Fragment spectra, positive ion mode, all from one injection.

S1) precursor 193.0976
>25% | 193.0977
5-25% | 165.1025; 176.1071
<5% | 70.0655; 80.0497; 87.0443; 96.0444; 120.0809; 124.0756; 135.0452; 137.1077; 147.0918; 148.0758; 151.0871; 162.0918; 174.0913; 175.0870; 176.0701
Ion formula C10H13N2O2+; adduct and structure open. (p = 0.90). Elutes at 1.2 min.
Peak formulas, by exact mass: m/z 70.0655 C4H8N+; m/z 80.0497 C5H6N+; m/z 87.0443 C4H7O2+; m/z 96.0444 C5H6NO+ loss of C5H7NO; m/z 120.0809 C8H10N+ loss of C2H3NO2; m/z 124.0756 C7H10NO+ loss of C3H3NO; m/z 135.0452 C8H7O2+ loss of C2H6N2; m/z 137.1077 C8H13N2+ loss of C2O2; m/z 147.0918 C9H11N2+ loss of CH2O2; m/z 148.0758 C9H10NO+ loss of CH3NO; m/z 151.0871 C8H11N2O+ loss of C2H2O; m/z 165.1025 C9H13N2O+ loss of CO; m/z 175.0870 C10H11N2O+ loss of H2O; m/z 176.0701 C10H10NO2+ loss of NH3; m/z 193.0977 precursor

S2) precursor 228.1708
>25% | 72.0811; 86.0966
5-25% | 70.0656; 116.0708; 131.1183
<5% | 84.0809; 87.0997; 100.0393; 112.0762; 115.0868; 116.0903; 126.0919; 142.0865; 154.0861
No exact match. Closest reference: Leucylproline, CC(C)CC(N)C(=O)N1CCCC1C(=O)O ([M+H]+ 229.1547), shifted by -0.9840 (+HN -O). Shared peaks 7, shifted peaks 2. So [M+H]+ of C11H21N3O2. Treat the relationship as a lead only. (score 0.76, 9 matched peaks). Elutes at 1.1 min.
Peak formulas, by exact mass: m/z 70.0656 C4H8N+; m/z 72.0811 C4H10N+; m/z 84.0809 C5H10N+; m/z 86.0966 C5H12N+; m/z 115.0868 C5H11N2O+; m/z 116.0708 C5H10NO2+; m/z 131.1183 C6H15N2O+ loss of C5H7NO

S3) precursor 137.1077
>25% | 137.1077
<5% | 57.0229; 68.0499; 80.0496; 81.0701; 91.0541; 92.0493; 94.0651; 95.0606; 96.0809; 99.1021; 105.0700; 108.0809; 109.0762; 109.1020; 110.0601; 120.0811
Ion formula C8H13N2+; adduct and structure open. (p = 1.00). Elutes at 1.2 min.
Peak formulas, by exact mass: m/z 68.0499 C4H6N+ loss of C4H7N; m/z 80.0496 C5H6N+ loss of C3H7N; m/z 81.0701 C6H9+ loss of C2H4N2; m/z 91.0541 C7H7+ loss of CH6N2; m/z 92.0493 C6H6N+ loss of C2H7N; m/z 94.0651 C6H8N+ loss of C2H5N; m/z 95.0606 C5H7N2+ loss of C3H6; m/z 96.0809 C6H10N+ loss of C2H3N; m/z 108.0809 C7H10N+ loss of CH3N; m/z 109.0762 C6H9N2+ loss of C2H4; m/z 120.0811 C8H10N+ loss of NH3; m/z 137.1077 precursor

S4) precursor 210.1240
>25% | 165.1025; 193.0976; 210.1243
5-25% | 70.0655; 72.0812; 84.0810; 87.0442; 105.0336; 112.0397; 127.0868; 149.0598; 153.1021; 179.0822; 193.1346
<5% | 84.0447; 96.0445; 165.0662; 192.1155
Ion formula C10H16N3O2+; adduct and structure open. (p = 0.97). Elutes at 1.2 min.
Peak formulas, by exact mass: m/z 70.0655 C4H8N+; m/z 72.0812 C4H10N+; m/z 84.0447 C4H6NO+; m/z 84.0810 C5H10N+; m/z 87.0442 C4H7O2+; m/z 96.0445 C5H6NO+; m/z 105.0336 C7H5O+; m/z 112.0397 C5H6NO2+ loss of C5H10N2; m/z 127.0868 C6H11N2O+ loss of C4H5NO; m/z 149.0598 C9H9O2+ loss of CH7N3; m/z 153.1021 C8H13N2O+ loss of C2H3NO; m/z 165.0662 C8H9N2O2+ loss of C2H7N; m/z 165.1025 C9H13N2O+ loss of CH3NO; m/z 179.0822 C9H11N2O2+ loss of CH5N; m/z 193.0976 C10H13N2O2+ loss of NH3; m/z 210.1243 precursor

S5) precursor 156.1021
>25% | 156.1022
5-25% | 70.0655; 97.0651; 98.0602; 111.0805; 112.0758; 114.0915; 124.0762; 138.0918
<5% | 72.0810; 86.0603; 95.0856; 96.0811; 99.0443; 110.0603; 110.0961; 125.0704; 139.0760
C8H14NO2+; most likely C8H13NO2 as [M+H]+. No structure assigned. (p = 0.89). Elutes at 1.2 min.
Peak formulas, by exact mass: m/z 70.0655 C4H8N+ loss of C4H6O2; m/z 72.0810 C4H10N+ loss of C4H4O2; m/z 86.0603 C4H8NO+ loss of C4H6O; m/z 95.0856 C7H11+ loss of CH3NO2; m/z 96.0811 C6H10N+ loss of C2H4O2; m/z 97.0651 C6H9O+ loss of C2H5NO; m/z 98.0602 C5H8NO+ loss of C3H6O; m/z 99.0443 C5H7O2+ loss of C3H7N; m/z 110.0603 C6H8NO+ loss of C2H6O; m/z 110.0961 C7H12N+ loss of CH2O2; m/z 111.0805 C7H11O+ loss of CH3NO; m/z 112.0758 C6H10NO+ loss of C2H4O; m/z 114.0915 C6H12NO+ loss of C2H2O; m/z 124.0762 C7H10NO+ loss of CH4O; m/z 138.0918 C8H12NO+ loss of H2O; m/z 139.0760 C8H11O2+ loss of NH3; m/z 156.1022 precursor

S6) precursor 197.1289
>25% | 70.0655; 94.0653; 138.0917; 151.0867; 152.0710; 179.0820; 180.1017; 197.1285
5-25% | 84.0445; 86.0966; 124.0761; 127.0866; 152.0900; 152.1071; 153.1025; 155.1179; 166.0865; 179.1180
Ion formula C10H17N2O2+; adduct and structure open. (p = 0.99). Elutes at 1.2 min.
Peak formulas, by exact mass: m/z 70.0655 C4H8N+; m/z 84.0445 C4H6NO+; m/z 86.0966 C5H12N+; m/z 94.0653 C6H8N+; m/z 124.0761 C7H10NO+ loss of C3H7NO; m/z 127.0866 C6H11N2O+ loss of C4H6O; m/z 138.0917 C8H12NO+ loss of C2H5NO; m/z 151.0867 C8H11N2O+ loss of C2H6O; m/z 152.0710 C8H10NO2+ loss of C2H7N; m/z 152.1071 C9H14NO+ loss of CH3NO; m/z 153.1025 C8H13N2O+ loss of C2H4O; m/z 155.1179 C8H15N2O+ loss of C2H2O; m/z 166.0865 C9H12NO2+ loss of CH5N; m/z 179.1180 C10H15N2O+ loss of H2O; m/z 180.1017 C10H14NO2+ loss of NH3; m/z 197.1285 precursor

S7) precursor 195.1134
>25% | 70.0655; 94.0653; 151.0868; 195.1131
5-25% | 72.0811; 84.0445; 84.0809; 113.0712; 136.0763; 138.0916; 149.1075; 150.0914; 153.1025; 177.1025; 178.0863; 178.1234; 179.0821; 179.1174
C10H15N2O2+; most likely C10H14N2O2 as [M+H]+. No structure assigned. (p = 0.83). Elutes at 1.2 min.
Peak formulas, by exact mass: m/z 70.0655 C4H8N+; m/z 72.0811 C4H10N+; m/z 84.0445 C4H6NO+; m/z 84.0809 C5H10N+; m/z 94.0653 C6H8N+; m/z 113.0712 C5H9N2O+ loss of C5H6O; m/z 136.0763 C8H10NO+ loss of C2H5NO; m/z 138.0916 C8H12NO+ loss of C2H3NO; m/z 149.1075 C9H13N2+ loss of CH2O2; m/z 150.0914 C9H12NO+ loss of CH3NO; m/z 151.0868 C8H11N2O+ loss of C2H4O; m/z 153.1025 C8H13N2O+ loss of C2H2O; m/z 177.1025 C10H13N2O+ loss of H2O; m/z 178.0863 C10H12NO2+ loss of NH3; m/z 179.0821 C9H11N2O2+ loss of CH4; m/z 195.1131 precursor
Ranked candidates for C10H14N2O2 [M+H]+: Laccarin, CC(O)=C1C(O)=NC2C1=NCCC2C, p=9%; O=C1C2CCCN2C(=O)C2CCCN12, p=9%; none of these, p=82%

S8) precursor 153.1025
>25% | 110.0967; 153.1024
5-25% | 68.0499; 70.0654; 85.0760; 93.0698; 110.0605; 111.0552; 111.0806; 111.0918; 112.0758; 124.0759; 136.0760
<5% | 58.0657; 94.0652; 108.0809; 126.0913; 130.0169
Ion formula C8H13N2O+; adduct and structure open. (p = 0.99). Elutes at 1.2 min.
Peak formulas, by exact mass: m/z 58.0657 C3H8N+ loss of C5H5NO; m/z 68.0499 C4H6N+ loss of C4H7NO; m/z 70.0654 C4H8N+ loss of C4H5NO; m/z 85.0760 C4H9N2+ loss of C4H4O; m/z 93.0698 C7H9+ loss of CH4N2O; m/z 94.0652 C6H8N+ loss of C2H5NO; m/z 108.0809 C7H10N+ loss of CH3NO; m/z 110.0605 C6H8NO+ loss of C2H5N; m/z 110.0967 C7H12N+ loss of HNCO; m/z 111.0552 C5H7N2O+ loss of C3H6; m/z 111.0806 C7H11O+ loss of CH2N2; m/z 111.0918 C6H11N2+ loss of C2H2O; m/z 112.0758 C6H10NO+ loss of C2H3N; m/z 124.0759 C7H10NO+ loss of CH3N; m/z 126.0913 C7H12NO+ loss of HCN; m/z 136.0760 C8H10NO+ loss of NH3; m/z 153.1024 precursor

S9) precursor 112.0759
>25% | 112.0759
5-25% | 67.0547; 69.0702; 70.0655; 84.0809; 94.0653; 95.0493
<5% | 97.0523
Ion formula C6H10NO+; adduct and structure open. (p = 1.00). Elutes at 1.1 min.
Peak formulas, by exact mass: m/z 67.0547 C5H7+ loss of CH3NO; m/z 69.0702 C5H9+ loss of HNCO; m/z 70.0655 C4H8N+ loss of C2H2O; m/z 84.0809 C5H10N+ loss of CO; m/z 94.0653 C6H8N+ loss of H2O; m/z 95.0493 C6H7O+ loss of NH3; m/z 112.0759 precursor

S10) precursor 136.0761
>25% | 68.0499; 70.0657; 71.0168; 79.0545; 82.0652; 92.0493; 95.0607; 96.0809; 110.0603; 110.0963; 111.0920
Ion formula C8H10NO+; adduct and structure open. (p = 0.96). Elutes at 1.2 min.
Peak formulas, by exact mass: m/z 68.0499 C4H6N+ loss of C4H4O; m/z 70.0657 C4H8N+ loss of C4H2O; m/z 79.0545 C6H7+ loss of C2H3NO; m/z 82.0652 C5H8N+ loss of C3H2O; m/z 92.0493 C6H6N+ loss of C2H4O; m/z 110.0603 C6H8NO+ loss of C2H2

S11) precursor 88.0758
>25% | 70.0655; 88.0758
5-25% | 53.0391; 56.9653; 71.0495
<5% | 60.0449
Ion formula C4H10NO+; adduct and structure open. (p = 1.00). Elutes at 1.1 min.
Peak formulas, by exact mass: m/z 53.0391 C4H5+ loss of H2O + NH3; m/z 70.0655 C4H8N+ loss of H2O; m/z 71.0495 C4H7O+ loss of NH3; m/z 88.0758 precursor

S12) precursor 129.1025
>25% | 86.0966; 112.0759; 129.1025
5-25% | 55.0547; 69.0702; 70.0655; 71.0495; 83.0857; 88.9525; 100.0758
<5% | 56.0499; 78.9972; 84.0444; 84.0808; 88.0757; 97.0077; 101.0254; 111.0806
Ion formula C6H13N2O+; adduct and structure open. (p = 1.00). Elutes at 1.2 min.
Peak formulas, by exact mass: m/z 55.0547 C4H7+ loss of C2H6N2O; m/z 56.0499 C3H6N+ loss of C3H7NO; m/z 69.0702 C5H9+ loss of CH4N2O; m/z 70.0655 C4H8N+ loss of C2H5NO; m/z 71.0495 C4H7O+ loss of C2H6N2; m/z 84.0444 C4H6NO+ loss of C2H7N; m/z 84.0808 C5H10N+ loss of CH3NO; m/z 86.0966 C5H12N+ loss of HNCO; m/z 88.0757 C4H10NO+ loss of C2H3N; m/z 100.0758 C5H10NO+ loss of CH3N; m/z 112.0759 C6H10NO+ loss of NH3; m/z 129.1025 precursor

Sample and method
Species: Homo sapiens
Mass spectrometer: Q Exactive
Run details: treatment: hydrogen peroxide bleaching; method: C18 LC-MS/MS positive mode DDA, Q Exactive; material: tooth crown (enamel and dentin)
Data set: phase 3 300 human teeth samples
